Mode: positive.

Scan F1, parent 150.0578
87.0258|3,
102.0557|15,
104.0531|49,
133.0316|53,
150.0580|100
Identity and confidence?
[M+H]+ of C5H11NO2S: Methionine, CSCCC(N)C(=O)O. Class: Carboxylic acids and derivatives. Confidence 0.91. RT 0.4 min.
Annotated peaks: 150.0580: C5H12NO2S+ (precursor) | 133.0316: C5H9O2S+ loss of NH3 | 104.0531: C4H10NS+ loss of CH2O2 | 102.0557: C4H8NO2+ loss of CH4S | 87.0258: C4H7S+ loss of CH5NO2
Possible structures for C5H11NO2S [M+H]+ (probability): 91% Methionine, CSCCC(N)C(=O)O | 9% none of these

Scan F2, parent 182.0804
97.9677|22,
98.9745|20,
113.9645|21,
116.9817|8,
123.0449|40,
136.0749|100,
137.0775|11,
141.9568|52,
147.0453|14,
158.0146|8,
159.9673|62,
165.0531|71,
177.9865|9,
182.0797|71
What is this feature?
[M+H]+ of C9H11NO3: Tyrosine, NC(Cc1ccc(O)cc1)C(=O)O. Class: Carboxylic acids and derivatives. Confidence 0.90. RT 0.4 min.
Annotated peaks: 182.0797: C9H12NO3+ (precursor) | 165.0531: C9H9O3+ loss of NH3 | 147.0453: C9H7O2+ loss of H2O + NH3 | 136.0749: C8H10NO+ tyrosine immonium | 123.0449: C7H7O2+ loss of C2H5NO
Possible structures for C9H11NO3 [M+H]+ (probability): 90% Tyrosine, NC(Cc1ccc(O)cc1)C(=O)O | 10% none of these

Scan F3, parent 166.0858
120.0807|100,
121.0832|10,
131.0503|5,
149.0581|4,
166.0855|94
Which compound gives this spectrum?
Composition C9H12NO2+; not identified further. Confidence 0.92. RT 1.2 min.
Annotated peaks: 166.0855: C9H12NO2+ (precursor) | 149.0581: C9H9O2+ loss of NH3 | 131.0503: C9H7O+ loss of H2O + NH3 | 120.0807: C8H10N+ loss of CH2O2
Possible structures (probability): 30% Cinnamic acid, O=C(O)C=Cc1ccccc1 as [M+NH4]+ | 8% Phenylalanine, NC(Cc1ccccc1)C(=O)O as [M+H]+ | 62% none of these

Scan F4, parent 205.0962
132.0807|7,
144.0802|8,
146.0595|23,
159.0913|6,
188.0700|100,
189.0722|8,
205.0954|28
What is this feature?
C11H12N2O2, seen as [M+H]+. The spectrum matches Tryptophan, NC(Cc1c[nH]c2ccccc12)C(=O)O (MSI level 2). Alternative with the same formula: O=C(O)CNCc1c[nH]c2ccccc12. Class: Organoheterocyclic compounds / Indoles and derivatives. RT 1.9 min.
Annotated peaks: 205.0954: C11H13N2O2+ (precursor) | 188.0700: C11H10NO2+ loss of NH3 | 159.0913: C10H11N2+ loss of CH2O2 | 146.0595: C9H8NO+ loss of C2H5NO | 144.0802: C10H10N+ loss of CH3NO2 | 132.0807: C9H10N+ loss of C2H3NO2

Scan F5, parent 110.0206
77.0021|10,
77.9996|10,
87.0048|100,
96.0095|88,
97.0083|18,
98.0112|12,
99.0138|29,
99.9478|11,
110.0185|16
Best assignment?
No annotation. RT 1.9 min.

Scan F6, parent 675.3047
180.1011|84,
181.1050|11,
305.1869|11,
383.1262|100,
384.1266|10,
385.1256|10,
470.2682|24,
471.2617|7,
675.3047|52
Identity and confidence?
Unknown. RT 4.4 min.

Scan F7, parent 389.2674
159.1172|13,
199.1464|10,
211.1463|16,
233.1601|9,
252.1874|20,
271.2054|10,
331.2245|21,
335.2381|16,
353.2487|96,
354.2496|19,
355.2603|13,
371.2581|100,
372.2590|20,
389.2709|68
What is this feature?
Composition C24H37O4+; not identified further. Class: Steroids and steroid derivatives. Confidence 0.99. RT 4.6 min.
Annotated peaks: 389.2709: C24H37O4+ (precursor) | 371.2581: C24H35O3+ loss of H2O | 353.2487: C24H33O2+ loss of 2 H2O | 335.2381: C24H31O+ loss of 3 H2O | 331.2245: C21H31O3+ loss of C3H6O | 271.2054: C19H27O+ loss of C5H10O3 | 211.1463: C16H19+ loss of C8H18O4 | 199.1464: C15H19+ loss of C9H18O4 | 159.1172: C12H15+

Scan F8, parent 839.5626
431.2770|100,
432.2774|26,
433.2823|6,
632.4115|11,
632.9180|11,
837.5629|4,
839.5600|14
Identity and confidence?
Composition C48H80NaO10+; not identified further. Class: Steroids and steroid derivatives. Confidence 1.00. RT 5.3 min.

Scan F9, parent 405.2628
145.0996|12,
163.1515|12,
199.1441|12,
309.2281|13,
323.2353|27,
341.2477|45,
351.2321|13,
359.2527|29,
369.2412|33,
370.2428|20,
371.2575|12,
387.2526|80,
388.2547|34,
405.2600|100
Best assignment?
Composition C24H37O5+; not identified further. Confidence 0.99. RT 5.5 min.
Annotated peaks: 405.2600: C24H37O5+ (precursor) | 387.2526: C24H35O4+ loss of H2O | 369.2412: C24H33O3+ loss of 2 H2O | 351.2321: C24H31O2+ loss of 3 H2O | 341.2477: C23H33O2+ loss of CH2O2 + H2O | 323.2353: C23H31O+ loss of CH6O4 | 145.0996: C11H13+
Possible structures for C24H36O5 [M+H]+ (probability): 21% 2beta,3beta-Dihydroxy-6-oxo-5alpha-chol-7-en-24-oic acid, CC(CCC(=O)O)C1CCC2C3=CC(=O)C4CC(O)C(O)CC4(C)C3CCC21C | 3% 3alpha-Hydroxy-1,7-dioxo-5beta-cholan-24-oic Acid, CC(CCC(=O)O)C1CCC2C3C(=O)CC4CC(O)CC(=O)C4(C)C3CCC12C | 76% none of these

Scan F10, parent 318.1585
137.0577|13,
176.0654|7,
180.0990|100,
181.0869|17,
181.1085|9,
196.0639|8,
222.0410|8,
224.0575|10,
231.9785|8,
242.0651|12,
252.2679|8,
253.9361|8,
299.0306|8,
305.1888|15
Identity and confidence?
Unassigned. RT 6.0 min.

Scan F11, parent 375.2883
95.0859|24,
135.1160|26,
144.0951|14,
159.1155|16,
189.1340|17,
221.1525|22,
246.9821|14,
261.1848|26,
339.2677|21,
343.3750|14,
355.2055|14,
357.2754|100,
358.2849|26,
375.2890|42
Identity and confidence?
Composition C24H39O3+; not identified further. Confidence 0.98. RT 6.2 min.
Annotated peaks: 375.2890: C24H39O3+ (precursor) | 357.2754: C24H37O2+ loss of H2O | 339.2677: C24H35O+ loss of 2 H2O | 261.1848: C17H25O2+ loss of C7H14O | 221.1525: C14H21O2+ loss of C10H18O | 159.1155: C12H15+ | 135.1160: C10H15+ | 95.0859: C7H11+

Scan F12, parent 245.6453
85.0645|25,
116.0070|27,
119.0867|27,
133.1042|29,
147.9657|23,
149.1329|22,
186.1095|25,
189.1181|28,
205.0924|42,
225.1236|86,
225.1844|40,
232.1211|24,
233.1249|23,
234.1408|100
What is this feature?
Unknown. RT 6.8 min.

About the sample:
Organism: Mus musculus
MS platform: maXis
Preparation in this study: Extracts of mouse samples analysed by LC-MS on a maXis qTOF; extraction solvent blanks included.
Model: MUP-uPA
Genotype: wild type
Dataset: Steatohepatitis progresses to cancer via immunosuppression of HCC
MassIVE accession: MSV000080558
